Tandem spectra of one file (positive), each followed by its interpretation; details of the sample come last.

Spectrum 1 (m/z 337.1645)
337.1630 = 100 = C18H25O6+ (precursor), 319.1537 = 36 = C18H23O5+, 273.1485 = 33 = C17H21O3+, 259.1328 = 24 = C16H19O3+, 291.1592 = 24 = C17H23O4+, 231.1382 = 20 = C15H19O2+
301.1385 = 19, 245.1543 = 18 = C16H21O2+, 213.1272 = 17 = C15H17O+, 320.1559 = 16
Call: Ion C18H25O6+, likely [M+H]+ of C18H24O6; structure open. (p = 0.93). Retention time: 423 s.

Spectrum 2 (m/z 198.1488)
170.1540 = 100 = C10H20NO+, 198.1488 = 23 = C11H20NO2+ (precursor), 88.1122 = 11 = C5H14N+, 152.1434 = 5 = C10H18N+, 85.0649 = 5 = C5H9O+, 180.1382 = 3
Call: The ion is C11H20NO2+. May be an in-source fragment. (p = 1.00). Retention time: 428 s.

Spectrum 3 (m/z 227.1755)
100.1121 = 100 = C6H14N+, 227.1756 = 42 = C12H23N2O2+ (precursor), 209.1651 = 29 = C12H21N2O+, 195.1016 = 28, 177.0910 = 17, 139.0390 = 12
149.0962 = 9 = C10H13O+, 107.0855 = 7 = C8H11+, 83.0857 = 4 = C6H11+, 125.0232 = 3
Call: The ion is C12H23N2O2+. (p = 1.00). Retention time: 422 s.

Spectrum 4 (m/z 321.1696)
321.1680 = 100 = C18H25O5+ (precursor), 303.1587 = 36 = C18H23O4+, 261.1483 = 30 = C16H21O3+, 275.1641 = 23 = C17H23O3+, 257.1537 = 17 = C17H21O2+, 233.1179 = 17 = C14H17O3+
243.1381 = 16 = C16H19O2+, 215.1433 = 15 = C15H19O+, 285.1487 = 13 = C18H21O3+, 173.1323 = 12 = C13H17+
Call: The ion is C18H25O5+. (p = 1.00). Retention time: 440 s.

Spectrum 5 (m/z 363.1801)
363.1786 = 100 = C20H27O6+ (precursor), 345.1694 = 29 = C20H25O5+, 317.1745 = 20 = C19H25O4+, 299.1643 = 19 = C19H23O3+, 285.1484 = 17 = C18H21O3+, 327.1590 = 16 = C20H23O4+
303.1588 = 12 = C18H23O4+, 281.1541 = 11 = C19H21O2+, 271.1689 = 11 = C18H23O2+, 257.1538 = 10 = C17H21O2+
Call: The ion is C20H27O6+. (p = 1.00). Retention time: 433 s.

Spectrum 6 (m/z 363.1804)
363.1788 = 100 = C20H27O6+ (precursor), 345.1697 = 28 = C20H25O5+, 299.1642 = 18 = C19H23O3+, 317.1744 = 17 = C19H25O4+, 327.1590 = 13 = C20H23O4+, 285.1487 = 11 = C18H21O3+
271.1693 = 11 = C18H23O2+, 257.1541 = 10 = C17H21O2+, 303.1595 = 9 = C18H23O4+, 281.1541 = 9 = C19H21O2+
Call: The ion is C20H27O6+. (p = 1.00). Retention time: 420 s.

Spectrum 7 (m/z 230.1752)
198.1487 = 100 = C11H20NO2+, 170.1538 = 97 = C10H20NO+, 88.1121 = 20 = C5H14N+, 111.0440 = 8 = C6H7O2+, 85.0648 = 5 = C5H9O+, 230.1748 = 5 = C12H24NO3+ (precursor)
115.0752 = 4, 129.0545 = 3, 152.1433 = 3, 180.1383 = 2
Call: The ion is C12H24NO3+. Class: Fatty Acyls. (p = 1.00). Retention time: 426 s.

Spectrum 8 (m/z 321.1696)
321.1682 = 100 = C18H25O5+ (precursor), 303.1587 = 40 = C18H23O4+, 257.1535 = 19 = C17H21O2+, 275.1643 = 17 = C17H23O3+, 285.1481 = 17 = C18H21O3+, 233.1525 = 14
243.1387 = 14 = C16H19O2+, 261.1480 = 14 = C16H21O3+, 173.0961 = 13 = C12H13O+, 159.1165 = 13 = C12H15+
Call: The ion is C18H25O5+. (p = 0.98). Retention time: 434 s.

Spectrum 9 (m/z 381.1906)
381.1887 = 100 = C20H29O7+ (precursor), 345.1705 = 29 = C20H25O5+, 346.1721 = 25, 317.1764 = 24, 364.1837 = 24, 363.1802 = 22 = C20H27O6+
257.1534 = 21 = C17H21O2+, 109.0650 = 20 = C7H9O+, 271.1689 = 20 = C18H23O2+, 243.1382 = 18 = C16H19O2+
Call: Ion C20H29O7+, likely [M+H]+ of C20H28O7; structure open. (p = 0.94). Retention time: 431 s.

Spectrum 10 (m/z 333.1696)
333.1687 = 100 = C19H25O5+ (precursor), 315.1589 = 36 = C19H23O4+, 198.1489 = 34, 269.1535 = 22 = C18H21O2+, 287.1644 = 19 = C18H23O3+, 157.1016 = 17 = C12H13+
170.1539 = 16, 145.1009 = 14 = C11H13+, 297.1482 = 13 = C19H21O3+, 273.1487 = 13 = C17H21O3+
Call: The ion is C19H25O5+. (p = 1.00). Retention time: 442 s.

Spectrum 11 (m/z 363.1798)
363.1790 = 100 = C20H27O6+ (precursor), 345.1696 = 38 = C20H25O5+, 317.1749 = 27 = C19H25O4+, 299.1642 = 26 = C19H23O3+, 327.1586 = 19 = C20H23O4+, 257.1533 = 19 = C17H21O2+
267.1384 = 13 = C18H19O2+, 211.1483 = 13 = C16H19+, 171.1170 = 12 = C13H15+, 271.1692 = 12 = C18H23O2+
Call: Ion C20H27O6+, likely [M+H]+ of C20H26O6; structure open. (p = 0.93). Retention time: 427 s.

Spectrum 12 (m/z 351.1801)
351.1794 = 100 = C19H27O6+ (precursor), 333.1695 = 47 = C19H25O5+, 287.1643 = 40 = C18H23O3+, 315.1588 = 29 = C19H23O4+, 293.1353 = 25, 245.1536 = 20 = C16H21O2+
273.1488 = 20 = C17H21O3+, 171.1171 = 19 = C13H15+, 269.1519 = 18, 259.1685 = 18 = C17H23O2+
Call: The ion is C19H27O6+. (p = 1.00). Retention time: 423 s.

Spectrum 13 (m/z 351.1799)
101.0598 = 100 = C5H9O2+, 351.1789 = 64 = C19H27O6+ (precursor), 333.1697 = 22 = C19H25O5+, 287.1638 = 18 = C18H23O3+, 293.1363 = 18, 305.1747 = 16 = C18H25O4+
315.1590 = 14 = C19H23O4+, 273.1485 = 12 = C17H21O3+, 291.1581 = 12, 185.1331 = 10 = C14H17+
Call: Ion C19H27O6+, likely [M+H]+ of C19H26O6; structure open. (p = 0.86). Retention time: 431 s.

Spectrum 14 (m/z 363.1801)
363.1784 = 100 = C20H27O6+ (precursor), 345.1704 = 39 = C20H25O5+, 299.1644 = 22 = C19H23O3+, 317.1753 = 20 = C19H25O4+, 285.1486 = 16 = C18H21O3+, 327.1584 = 14 = C20H23O4+
257.1532 = 14 = C17H21O2+, 271.1692 = 13 = C18H23O2+, 303.1588 = 12 = C18H23O4+, 281.1540 = 12 = C19H21O2+
Call: Ion C20H27O6+, likely [M+H]+ of C20H26O6; structure open. (p = 0.91). Retention time: 439 s.

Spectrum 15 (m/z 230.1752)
198.1488 = 100 = C11H20NO2+, 170.1539 = 80 = C10H20NO+, 88.1121 = 17 = C5H14N+, 195.1380 = 10 = C12H19O2+, 111.0441 = 6 = C6H7O2+, 230.1744 = 4 = C12H24NO3+ (precursor)
85.0649 = 4 = C5H9O+, 115.0755 = 4, 170.0369 = 4, 128.0262 = 4
Call: Ion C12H24NO3+, likely [M+H]+ of C12H23NO3; structure open. Class: Fatty Acyls. (p = 0.99). Retention time: 432 s.

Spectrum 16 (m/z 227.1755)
100.1121 = 100 = C6H14N+, 227.1757 = 43 = C12H23N2O2+ (precursor), 209.1652 = 30 = C12H21N2O+, 123.0804 = 5 = C8H11O+, 83.0857 = 5 = C6H11+, 149.0963 = 4 = C10H13O+
121.1012 = 3, 90.9767 = 3, 169.0859 = 2, 109.0650 = 2
Call: The ion is C12H23N2O2+. (p = 1.00). Retention time: 428 s.

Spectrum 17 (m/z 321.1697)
321.1682 = 100 = C18H25O5+ (precursor), 303.1587 = 35 = C18H23O4+, 275.1642 = 19 = C17H23O3+, 257.1538 = 19 = C17H21O2+, 285.1486 = 18 = C18H21O3+, 261.1488 = 14 = C16H21O3+
215.1433 = 13 = C15H19O+, 173.0965 = 13 = C12H13O+, 171.1173 = 13 = C13H15+, 243.1387 = 12 = C16H19O2+
Call: The ion is C18H25O5+. (p = 1.00). Retention time: 421 s.

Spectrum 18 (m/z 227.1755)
100.1121 = 100 = C6H14N+, 227.1756 = 46 = C12H23N2O2+ (precursor), 209.1653 = 29 = C12H21N2O+, 83.0857 = 5 = C6H11+, 123.0805 = 4, 149.0964 = 4
90.9766 = 4, 121.1013 = 3, 167.1065 = 3, 177.0910 = 3
Call: The ion is C12H23N2O2+. (p = 1.00). Retention time: 434 s.

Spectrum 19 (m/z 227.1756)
100.1121 = 100 = C6H14N+, 227.1755 = 39 = C12H23N2O2+ (precursor), 209.1660 = 26, 83.0857 = 4 = C6H11+, 123.0805 = 4, 90.9767 = 4
149.0963 = 2, 121.1010 = 2, 167.0707 = 2
Call: The ion is C12H23N2O2+. (p = 1.00). Retention time: 440 s.

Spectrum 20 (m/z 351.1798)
351.1787 = 100 = C19H27O6+ (precursor), 333.1693 = 38 = C19H25O5+, 293.1366 = 29, 315.1590 = 23 = C19H23O4+, 273.1485 = 21 = C17H21O3+, 287.1645 = 20 = C18H23O3+
123.0804 = 16 = C8H11O+, 305.1751 = 15 = C18H25O4+, 319.1541 = 15 = C18H23O5+, 245.1543 = 15 = C16H21O2+
Call: Ion C19H27O6+, likely [M+H]+ of C19H26O6; structure open. (p = 0.93). Retention time: 444 s.

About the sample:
Source given for the study: environmental samples
Mass spectrometer: Q Exactive
Preparation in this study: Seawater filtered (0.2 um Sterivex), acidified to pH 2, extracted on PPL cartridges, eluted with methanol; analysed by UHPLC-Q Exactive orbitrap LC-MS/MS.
Setting: dark incubation experiment
Material: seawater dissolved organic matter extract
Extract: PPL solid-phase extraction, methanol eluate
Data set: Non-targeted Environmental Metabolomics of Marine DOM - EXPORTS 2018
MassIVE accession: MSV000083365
